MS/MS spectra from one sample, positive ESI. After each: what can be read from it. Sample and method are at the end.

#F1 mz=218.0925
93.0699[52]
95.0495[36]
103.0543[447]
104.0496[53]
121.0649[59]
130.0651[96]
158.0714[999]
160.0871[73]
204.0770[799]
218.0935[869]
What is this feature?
Likely formula C11H11N3O2 ([M+H]+, ion C11H12N3O2+). RT 6.0 min.
Annotated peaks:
- m/z 218.0935 C11H12N3O2+ precursor
- m/z 204.0770 C10H10N3O2+ loss of CH2
- m/z 160.0871 C9H10N3+ loss of C2H2O2
- m/z 158.0714 C9H8N3+ loss of C2H4O2
- m/z 130.0651 C9H8N+ loss of C2H4N2O2
- m/z 121.0649 C8H9O+ loss of C3H3N3O
- m/z 104.0496 C7H6N+
- m/z 103.0543 C8H7+
- m/z 93.0699 C7H9+
Possible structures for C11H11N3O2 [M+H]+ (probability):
- COC(=O)c1nnc2cc(C)c(C)cc2n1 (in silico): 14%
- none of these: 86%

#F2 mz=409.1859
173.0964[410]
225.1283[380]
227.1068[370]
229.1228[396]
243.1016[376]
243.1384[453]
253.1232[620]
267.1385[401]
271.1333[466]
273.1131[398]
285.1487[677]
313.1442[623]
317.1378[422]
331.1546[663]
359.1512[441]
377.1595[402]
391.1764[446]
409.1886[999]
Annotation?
Unknown. RT 6.5 min.

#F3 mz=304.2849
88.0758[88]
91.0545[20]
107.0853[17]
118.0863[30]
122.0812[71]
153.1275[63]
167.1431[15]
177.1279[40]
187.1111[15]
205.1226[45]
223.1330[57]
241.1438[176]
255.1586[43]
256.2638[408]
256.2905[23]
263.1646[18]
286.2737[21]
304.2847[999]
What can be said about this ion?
Composition C17H38NO3+; not identified further. RT 9.5 min.
Annotated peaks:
- m/z 304.2847 C17H38NO3+ precursor
- m/z 286.2737 C17H36NO2+ loss of H2O
- m/z 256.2638 C16H34NO+ loss of CH4O2
- m/z 153.1275 C10H17O+
- m/z 122.0812 C4H12NO3+
- m/z 118.0863 C5H12NO2+
- m/z 107.0853 C8H11+
- m/z 91.0545 C7H7+
- m/z 88.0758 C4H10NO+
Possible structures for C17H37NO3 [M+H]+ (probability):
- N,N-bis(2-hydroxyethyl)tridecan-1-amine oxide, CCCCCCCCCCCCC[N+]([O-])(CCO)CCO: 39%
- none of these: 61%

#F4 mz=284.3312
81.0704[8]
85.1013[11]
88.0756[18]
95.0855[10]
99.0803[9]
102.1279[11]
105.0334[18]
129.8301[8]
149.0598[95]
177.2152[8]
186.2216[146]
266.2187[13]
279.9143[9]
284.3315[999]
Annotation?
Composition C19H42N+; not identified further. RT 10.0 min.
Annotated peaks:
- m/z 284.3315 C19H42N+ precursor
- m/z 186.2216 C12H28N+ loss of C7H14
- m/z 102.1279 C6H16N+
- m/z 85.1013 C6H13+

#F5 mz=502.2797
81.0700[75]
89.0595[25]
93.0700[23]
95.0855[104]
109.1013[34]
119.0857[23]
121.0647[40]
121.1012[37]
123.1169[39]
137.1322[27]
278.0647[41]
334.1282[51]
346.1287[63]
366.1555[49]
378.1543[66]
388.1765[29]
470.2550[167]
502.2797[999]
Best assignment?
Composition C28H40NO7+; not identified further. RT 10.8 min.
Annotated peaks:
- m/z 502.2797 C28H40NO7+ precursor
- m/z 470.2550 C27H36NO6+ loss of CH4O
- m/z 388.1765 C21H26NO6+
- m/z 378.1543 C19H24NO7+
- m/z 366.1555 C18H24NO7+
- m/z 346.1287 C18H20NO6+
- m/z 334.1282 C17H20NO6+
- m/z 137.1322 C10H17+
- m/z 123.1169 C9H15+
- m/z 121.1012 C9H13+
- m/z 121.0647 C8H9O+
- m/z 119.0857 C9H11+
- m/z 109.1013 C8H13+
- m/z 95.0855 C7H11+
- m/z 93.0700 C7H9+
- m/z 81.0700 C6H9+

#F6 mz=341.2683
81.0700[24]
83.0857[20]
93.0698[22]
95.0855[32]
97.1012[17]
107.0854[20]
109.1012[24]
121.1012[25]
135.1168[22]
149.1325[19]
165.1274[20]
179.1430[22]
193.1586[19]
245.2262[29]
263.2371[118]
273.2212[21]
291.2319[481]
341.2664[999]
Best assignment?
No annotation. RT 10.9 min.

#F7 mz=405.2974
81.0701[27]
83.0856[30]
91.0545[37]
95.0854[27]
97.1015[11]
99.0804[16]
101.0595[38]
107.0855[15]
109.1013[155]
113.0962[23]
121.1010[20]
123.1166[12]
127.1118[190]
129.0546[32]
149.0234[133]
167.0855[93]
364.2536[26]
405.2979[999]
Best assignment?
Composition C23H42NaO4+; not identified further. This ion alone may not settle the call. RT 11.0 min.
Annotated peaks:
- m/z 405.2979 C23H42NaO4+ precursor
- m/z 129.0546 C6H9O3+
- m/z 127.1118 C8H15O+
- m/z 123.1166 C9H15+
- m/z 121.1010 C9H13+
- m/z 113.0962 C7H13O+
- m/z 109.1013 C8H13+
- m/z 107.0855 C8H11+
- m/z 101.0595 C5H9O2+
- m/z 99.0804 C6H11O+
- m/z 97.1015 C7H13+
- m/z 95.0854 C7H11+
- m/z 91.0545 C7H7+
- m/z 83.0856 C6H11+
- m/z 81.0701 C6H9+

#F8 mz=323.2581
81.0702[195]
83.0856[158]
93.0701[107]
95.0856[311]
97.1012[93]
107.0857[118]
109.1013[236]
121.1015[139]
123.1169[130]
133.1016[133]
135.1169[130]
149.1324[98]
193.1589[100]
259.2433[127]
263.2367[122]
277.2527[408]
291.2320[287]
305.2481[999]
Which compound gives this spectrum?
Likely formula C20H34O3 ([M+H]+, ion C20H35O3+). RT 11.1 min.
Annotated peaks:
- m/z 305.2481 C20H33O2+ loss of H2O
- m/z 291.2320 C19H31O2+ loss of CH4O
- m/z 277.2527 C19H33O+ loss of CH2O2
- m/z 263.2367 C18H31O+ loss of C2H4O2
- m/z 193.1589 C13H21O+
- m/z 149.1324 C11H17+
- m/z 135.1169 C10H15+
- m/z 133.1016 C10H13+
- m/z 123.1169 C9H15+
- m/z 121.1015 C9H13+
- m/z 109.1013 C8H13+
- m/z 107.0857 C8H11+
- m/z 97.1012 C7H13+
- m/z 95.0856 C7H11+
- m/z 93.0701 C7H9+
- m/z 83.0856 C6H11+
- m/z 81.0702 C6H9+

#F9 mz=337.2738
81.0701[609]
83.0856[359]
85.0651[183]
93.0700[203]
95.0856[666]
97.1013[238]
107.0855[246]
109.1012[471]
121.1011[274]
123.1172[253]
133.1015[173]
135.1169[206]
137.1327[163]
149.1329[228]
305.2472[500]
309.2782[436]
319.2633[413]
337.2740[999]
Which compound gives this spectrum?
Composition C21H37O3+; not identified further. RT 11.1 min.
Annotated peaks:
- m/z 337.2740 C21H37O3+ precursor
- m/z 319.2633 C21H35O2+ loss of H2O
- m/z 309.2782 C20H37O2+ loss of CO
- m/z 305.2472 C20H33O2+ loss of CH4O
- m/z 149.1329 C11H17+
- m/z 137.1327 C10H17+
- m/z 135.1169 C10H15+
- m/z 133.1015 C10H13+
- m/z 123.1172 C9H15+
- m/z 121.1011 C9H13+
- m/z 109.1012 C8H13+
- m/z 107.0855 C8H11+
- m/z 97.1013 C7H13+
- m/z 95.0856 C7H11+
- m/z 93.0700 C7H9+
- m/z 85.0651 C5H9O+
- m/z 83.0856 C6H11+
- m/z 81.0701 C6H9+

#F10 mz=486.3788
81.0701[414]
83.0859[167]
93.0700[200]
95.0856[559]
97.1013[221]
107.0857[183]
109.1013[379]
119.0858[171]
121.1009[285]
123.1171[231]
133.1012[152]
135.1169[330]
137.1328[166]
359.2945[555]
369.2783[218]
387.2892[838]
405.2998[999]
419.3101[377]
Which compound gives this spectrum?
Likely formula C27H48O6 ([M+NH4]+, ion C27H52NO6+). RT 11.1 min.
Annotated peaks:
- m/z 405.2998 C25H41O4+ loss of C2H11NO2
- m/z 387.2892 C25H39O3+ loss of C2H13NO3
- m/z 369.2783 C25H37O2+
- m/z 359.2945 C24H39O2+
- m/z 137.1328 C10H17+
- m/z 135.1169 C10H15+
- m/z 133.1012 C10H13+
- m/z 123.1171 C9H15+
- m/z 121.1009 C9H13+
- m/z 119.0858 C9H11+
- m/z 109.1013 C8H13+
- m/z 107.0857 C8H11+
- m/z 97.1013 C7H13+
- m/z 95.0856 C7H11+
- m/z 93.0700 C7H9+
- m/z 83.0859 C6H11+
- m/z 81.0701 C6H9+

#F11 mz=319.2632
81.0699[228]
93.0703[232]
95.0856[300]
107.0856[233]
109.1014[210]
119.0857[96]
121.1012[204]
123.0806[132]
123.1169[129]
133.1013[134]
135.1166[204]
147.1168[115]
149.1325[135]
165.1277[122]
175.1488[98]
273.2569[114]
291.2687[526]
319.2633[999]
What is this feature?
Composition C21H35O2+; not identified further. RT 11.2 min.
Annotated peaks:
- m/z 319.2633 C21H35O2+ precursor
- m/z 291.2687 C20H35O+ loss of CO
- m/z 273.2569 C20H33+ loss of CH2O2
- m/z 175.1488 C13H19+
- m/z 165.1277 C11H17O+
- m/z 149.1325 C11H17+
- m/z 147.1168 C11H15+
- m/z 135.1166 C10H15+
- m/z 133.1013 C10H13+
- m/z 123.1169 C9H15+
- m/z 123.0806 C8H11O+
- m/z 121.1012 C9H13+
- m/z 119.0857 C9H11+
- m/z 109.1014 C8H13+
- m/z 107.0856 C8H11+
- m/z 95.0856 C7H11+
- m/z 93.0703 C7H9+
- m/z 81.0699 C6H9+

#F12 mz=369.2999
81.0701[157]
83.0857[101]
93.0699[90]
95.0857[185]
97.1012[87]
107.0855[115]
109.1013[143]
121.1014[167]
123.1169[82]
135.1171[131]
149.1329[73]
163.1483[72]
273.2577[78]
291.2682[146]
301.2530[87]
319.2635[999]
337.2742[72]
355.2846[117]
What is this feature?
Composition C22H41O4+; not identified further. RT 11.2 min.
Annotated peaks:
- m/z 355.2846 C21H39O4+ loss of CH2
- m/z 337.2742 C21H37O3+ loss of CH4O
- m/z 319.2635 C21H35O2+ loss of CH6O2
- m/z 301.2530 C21H33O+ loss of CH8O3
- m/z 291.2682 C20H35O+ loss of C2H6O3
- m/z 273.2577 C20H33+ loss of C2H8O4
- m/z 163.1483 C12H19+
- m/z 149.1329 C11H17+
- m/z 135.1171 C10H15+
- m/z 123.1169 C9H15+
- m/z 121.1014 C9H13+
- m/z 109.1013 C8H13+
- m/z 107.0855 C8H11+
- m/z 97.1012 C7H13+
- m/z 95.0857 C7H11+
- m/z 93.0699 C7H9+
- m/z 83.0857 C6H11+
- m/z 81.0701 C6H9+

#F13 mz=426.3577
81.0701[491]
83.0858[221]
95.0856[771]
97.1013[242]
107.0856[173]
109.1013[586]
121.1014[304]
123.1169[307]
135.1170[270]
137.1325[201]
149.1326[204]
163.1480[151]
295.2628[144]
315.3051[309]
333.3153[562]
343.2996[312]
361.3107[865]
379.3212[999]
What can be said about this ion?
Composition C25H48NO4+; not identified further. RT 11.3 min.
Annotated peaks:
- m/z 379.3212 C24H43O3+ loss of CH5NO
- m/z 361.3107 C24H41O2+ loss of CH7NO2
- m/z 343.2996 C24H39O+ loss of CH9NO3
- m/z 333.3153 C23H41O+ loss of C2H7NO3
- m/z 315.3051 C23H39+
- m/z 295.2628 C19H35O2+
- m/z 163.1480 C12H19+
- m/z 149.1326 C11H17+
- m/z 137.1325 C10H17+
- m/z 135.1170 C10H15+
- m/z 123.1169 C9H15+
- m/z 121.1014 C9H13+
- m/z 109.1013 C8H13+
- m/z 107.0856 C8H11+
- m/z 97.1013 C7H13+
- m/z 95.0856 C7H11+
- m/z 83.0858 C6H11+
- m/z 81.0701 C6H9+

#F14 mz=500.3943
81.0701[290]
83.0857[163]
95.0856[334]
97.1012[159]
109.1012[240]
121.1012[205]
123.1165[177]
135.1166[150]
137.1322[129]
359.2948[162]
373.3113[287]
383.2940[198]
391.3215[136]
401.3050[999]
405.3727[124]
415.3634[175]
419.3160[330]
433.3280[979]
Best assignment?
Likely formula C28H50O6 ([M+NH4]+, ion C28H54NO6+). RT 11.5 min.
Annotated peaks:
- m/z 419.3160 C26H43O4+ loss of C2H11NO2
- m/z 405.3727 C27H49O2+ loss of CH5NO4
- m/z 401.3050 C26H41O3+ loss of C2H13NO3
- m/z 391.3215 C25H43O3+
- m/z 383.2940 C26H39O2+
- m/z 373.3113 C25H41O2+
- m/z 137.1322 C10H17+
- m/z 135.1166 C10H15+
- m/z 123.1165 C9H15+
- m/z 121.1012 C9H13+
- m/z 109.1012 C8H13+
- m/z 97.1012 C7H13+
- m/z 95.0856 C7H11+
- m/z 83.0857 C6H11+
- m/z 81.0701 C6H9+

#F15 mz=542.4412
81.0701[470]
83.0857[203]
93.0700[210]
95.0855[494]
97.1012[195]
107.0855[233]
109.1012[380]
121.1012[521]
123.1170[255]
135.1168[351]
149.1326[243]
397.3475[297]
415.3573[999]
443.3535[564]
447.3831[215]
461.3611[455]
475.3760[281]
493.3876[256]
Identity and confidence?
Likely formula C31H56O6 ([M+NH4]+, ion C31H60NO6+). RT 11.5 min.
Annotated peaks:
- m/z 493.3876 C30H53O5+ loss of CH7NO
- m/z 447.3831 C29H51O3+ loss of C2H9NO3
- m/z 443.3535 C29H47O3+ loss of C2H13NO3
- m/z 415.3573 C28H47O2+
- m/z 397.3475 C28H45O+
- m/z 149.1326 C11H17+
- m/z 135.1168 C10H15+
- m/z 123.1170 C9H15+
- m/z 121.1012 C9H13+
- m/z 109.1012 C8H13+
- m/z 107.0855 C8H11+
- m/z 97.1012 C7H13+
- m/z 95.0855 C7H11+
- m/z 93.0700 C7H9+
- m/z 83.0857 C6H11+
- m/z 81.0701 C6H9+

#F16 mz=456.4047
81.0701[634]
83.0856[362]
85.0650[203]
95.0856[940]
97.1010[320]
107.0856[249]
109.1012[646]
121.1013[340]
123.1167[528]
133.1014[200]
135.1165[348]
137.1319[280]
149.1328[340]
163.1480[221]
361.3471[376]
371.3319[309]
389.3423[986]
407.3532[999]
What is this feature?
Composition C27H54NO4+; not identified further. RT 11.6 min.
Annotated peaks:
- m/z 407.3532 C26H47O3+ loss of CH7NO
- m/z 389.3423 C26H45O2+ loss of CH9NO2
- m/z 371.3319 C26H43O+ loss of CH11NO3
- m/z 361.3471 C25H45O+ loss of C2H9NO3
- m/z 163.1480 C12H19+
- m/z 149.1328 C11H17+
- m/z 137.1319 C10H17+
- m/z 135.1165 C10H15+
- m/z 133.1014 C10H13+
- m/z 123.1167 C9H15+
- m/z 121.1013 C9H13+
- m/z 109.1012 C8H13+
- m/z 107.0856 C8H11+
- m/z 97.1010 C7H13+
- m/z 95.0856 C7H11+
- m/z 85.0650 C5H9O+
- m/z 83.0856 C6H11+
- m/z 81.0701 C6H9+

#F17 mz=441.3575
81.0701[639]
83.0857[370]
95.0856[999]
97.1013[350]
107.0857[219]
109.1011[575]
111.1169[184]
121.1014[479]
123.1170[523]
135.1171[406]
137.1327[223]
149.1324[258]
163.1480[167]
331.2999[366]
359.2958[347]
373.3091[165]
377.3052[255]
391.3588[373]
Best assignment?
Likely formula C26H48O5 ([M+H]+, ion C26H49O5+). RT 11.6 min.
Annotated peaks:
- m/z 377.3052 C24H41O3+ loss of C2H8O2
- m/z 331.2999 C23H39O+
- m/z 163.1480 C12H19+
- m/z 149.1324 C11H17+
- m/z 137.1327 C10H17+
- m/z 135.1171 C10H15+
- m/z 123.1170 C9H15+
- m/z 121.1014 C9H13+
- m/z 111.1169 C8H15+
- m/z 109.1011 C8H13+
- m/z 107.0857 C8H11+
- m/z 97.1013 C7H13+
- m/z 95.0856 C7H11+
- m/z 83.0857 C6H11+
- m/z 81.0701 C6H9+

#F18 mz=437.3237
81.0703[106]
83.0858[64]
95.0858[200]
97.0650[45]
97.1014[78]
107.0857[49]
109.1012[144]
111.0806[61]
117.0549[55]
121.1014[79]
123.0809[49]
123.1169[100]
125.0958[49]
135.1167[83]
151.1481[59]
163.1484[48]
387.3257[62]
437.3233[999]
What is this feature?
Likely formula C24H46O5 ([M+Na]+, ion C24H46NaO5+). Likely class: Fatty Acyls. This ion alone may not settle the call. RT 11.6 min.
Annotated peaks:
- m/z 437.3233 C24H46NaO5+ precursor
- m/z 163.1484 C12H19+
- m/z 151.1481 C11H19+
- m/z 135.1167 C10H15+
- m/z 125.0958 C8H13O+
- m/z 123.1169 C9H15+
- m/z 123.0809 C8H11O+
- m/z 121.1014 C9H13+
- m/z 117.0549 C5H9O3+
- m/z 111.0806 C7H11O+
- m/z 109.1012 C8H13+
- m/z 107.0857 C8H11+
- m/z 97.1014 C7H13+
- m/z 97.0650 C6H9O+
- m/z 95.0858 C7H11+
- m/z 83.0858 C6H11+
- m/z 81.0703 C6H9+

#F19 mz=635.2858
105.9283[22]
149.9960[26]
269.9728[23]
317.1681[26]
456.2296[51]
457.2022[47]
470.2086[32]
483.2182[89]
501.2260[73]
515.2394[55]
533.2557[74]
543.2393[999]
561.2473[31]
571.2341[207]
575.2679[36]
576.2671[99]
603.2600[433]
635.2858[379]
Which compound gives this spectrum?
Likely formula C37H38N4O6 ([M+H]+, ion C37H39N4O6+). RT 11.8 min.
Annotated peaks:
- m/z 635.2858 C37H39N4O6+ precursor
- m/z 603.2600 C36H35N4O5+ loss of CH4O
- m/z 571.2341 C35H31N4O4+ loss of C2H8O2
- m/z 543.2393 C34H31N4O3+ loss of C3H8O3
- m/z 533.2557 C33H33N4O3+
Possible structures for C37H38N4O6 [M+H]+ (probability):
- C=Cc1c(C)c2cc3[nH]c(cc4nc(c(CC(=O)OC)c5nc(cc1[nH]2)C(C)=C5C(=O)OC)C(CCC(=O)OC)=C4C)c(C)c3C=C: 27%
- none of these: 73%

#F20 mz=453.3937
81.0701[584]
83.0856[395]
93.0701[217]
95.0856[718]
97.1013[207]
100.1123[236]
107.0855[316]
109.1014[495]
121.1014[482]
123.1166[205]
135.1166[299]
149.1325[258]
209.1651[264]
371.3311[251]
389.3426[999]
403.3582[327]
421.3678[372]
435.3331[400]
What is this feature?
Likely formula C28H52O4 ([M+H]+, ion C28H53O4+). Likely class: Fatty Acyls. RT 11.9 min.
Annotated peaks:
- m/z 421.3678 C27H49O3+ loss of CH4O
- m/z 403.3582 C27H47O2+ loss of CH6O2
- m/z 389.3426 C26H45O2+ loss of C2H8O2
- m/z 371.3311 C26H43O+ loss of C2H10O3
- m/z 149.1325 C11H17+
- m/z 135.1166 C10H15+
- m/z 123.1166 C9H15+
- m/z 121.1014 C9H13+
- m/z 109.1014 C8H13+
- m/z 107.0855 C8H11+
- m/z 97.1013 C7H13+
- m/z 95.0856 C7H11+
- m/z 93.0701 C7H9+
- m/z 83.0856 C6H11+
- m/z 81.0701 C6H9+
Possible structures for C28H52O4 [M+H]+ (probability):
- dimethyl hexacos-13-enedioate, COC(=O)CCCCCCCCCCCC=CCCCCCCCCCCCC(=O)OC: 45%
- none of these: 55%

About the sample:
Source given for the study: environmental samples
Mass spectrometer: Q Exactive
Material: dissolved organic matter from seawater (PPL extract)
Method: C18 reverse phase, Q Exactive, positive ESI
Extract: solid phase extraction (PPL), methanol
Data set: Lab ETNP 2017 and 2018
